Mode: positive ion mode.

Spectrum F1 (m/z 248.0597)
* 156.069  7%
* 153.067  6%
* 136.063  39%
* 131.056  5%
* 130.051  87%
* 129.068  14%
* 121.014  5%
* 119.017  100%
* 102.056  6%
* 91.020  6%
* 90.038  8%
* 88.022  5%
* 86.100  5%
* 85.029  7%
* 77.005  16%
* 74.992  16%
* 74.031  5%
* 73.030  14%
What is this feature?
Composition C9H14NO5S+; not identified further. Another ion of the same compound would help confirm this. Confidence 0.94. Observed at 21 s.

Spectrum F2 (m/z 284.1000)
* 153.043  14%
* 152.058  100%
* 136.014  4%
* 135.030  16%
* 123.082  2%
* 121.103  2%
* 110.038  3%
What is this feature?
Likely formula C10H13N5O5 ([M+H]+, ion C10H14N5O5+). Likely class: Purine nucleosides. Confidence 0.99. Observed at 24 s.
Ranked candidates for C10H13N5O5 [M+H]+: Guanosine, Nc1nc2c(ncn2C2OC(CO)C(O)C2O)c(=O)[nH]1, p=0.43; something else, p=0.57

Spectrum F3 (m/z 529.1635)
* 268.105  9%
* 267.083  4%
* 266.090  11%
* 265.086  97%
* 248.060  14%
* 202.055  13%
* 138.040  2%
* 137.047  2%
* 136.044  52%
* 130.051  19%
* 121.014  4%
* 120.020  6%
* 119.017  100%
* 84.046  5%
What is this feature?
Fragment formulas: 136.044 C4H10NO2S+, 119.017 C4H7O2S+. Composition C18H33N4O10S2+; not identified further. Likely class: Carboxylic acids and derivatives. Confidence 0.99. Observed at 20 s.

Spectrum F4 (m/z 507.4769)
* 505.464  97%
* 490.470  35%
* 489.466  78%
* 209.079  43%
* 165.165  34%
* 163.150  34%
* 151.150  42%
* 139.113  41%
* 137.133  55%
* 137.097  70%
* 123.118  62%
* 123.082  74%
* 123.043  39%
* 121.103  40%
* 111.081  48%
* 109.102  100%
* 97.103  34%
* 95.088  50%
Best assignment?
Peaks explained: 489.466 C33H61O2+, 109.102 C8H13+. Formula only (level 4): C33H62O3, [M+H]+. Observed at 622 s.

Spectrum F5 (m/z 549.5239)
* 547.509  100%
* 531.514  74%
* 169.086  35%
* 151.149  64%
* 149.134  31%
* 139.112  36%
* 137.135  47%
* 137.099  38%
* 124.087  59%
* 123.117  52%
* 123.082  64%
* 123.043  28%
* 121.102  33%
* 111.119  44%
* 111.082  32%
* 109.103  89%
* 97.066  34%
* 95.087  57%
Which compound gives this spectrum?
Fragments: 531.514 C36H67O2+, 109.103 C8H13+. Level 4: C36H69O3+. Observed at 656 s.

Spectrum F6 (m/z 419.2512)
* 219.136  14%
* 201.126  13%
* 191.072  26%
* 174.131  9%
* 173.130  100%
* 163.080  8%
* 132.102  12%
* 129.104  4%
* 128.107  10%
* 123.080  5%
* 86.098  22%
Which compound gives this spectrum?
Fragments: 219.136 C9H19N2O4+, 191.072 C11H11O3+, 173.130 C8H17N2O2+, 86.098 C5H12N+. Likely formula C18H34N4O7 ([M+H]+, ion C18H35N4O7+). Likely class: Polypeptides. Confidence 0.95. Observed at 215 s.
Ranked candidates for C18H34N4O7 [M+H]+: CC(C)CC(NC(=O)C(CO)NC(=O)C(CC(C)C)NC(=O)C(N)CO)C(=O)O (in silico), p=0.04; CCC(C)C(NC(=O)C(N)CO)C(=O)NC(CO)C(=O)NC(CC(C)C)C(=O)O (in silico), p=0.03; CCC(C)C(NC(=O)C(CO)NC(=O)C(NC(=O)C(N)CO)C(C)CC)C(=O)O (in silico), p=0.03; something else, p=0.90

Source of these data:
Source given for the study: food metagenome
Mass spectrometer: maXis
Preparation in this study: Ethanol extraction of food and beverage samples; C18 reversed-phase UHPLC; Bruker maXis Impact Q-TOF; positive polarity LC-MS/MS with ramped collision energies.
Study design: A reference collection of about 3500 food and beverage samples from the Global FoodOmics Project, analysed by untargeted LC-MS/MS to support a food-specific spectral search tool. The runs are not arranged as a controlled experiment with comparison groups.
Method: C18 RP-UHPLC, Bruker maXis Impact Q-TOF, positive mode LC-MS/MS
Material: food and beverage
Extract: ethanol
Project: Global Foodomics dataset 3500
Tags: food
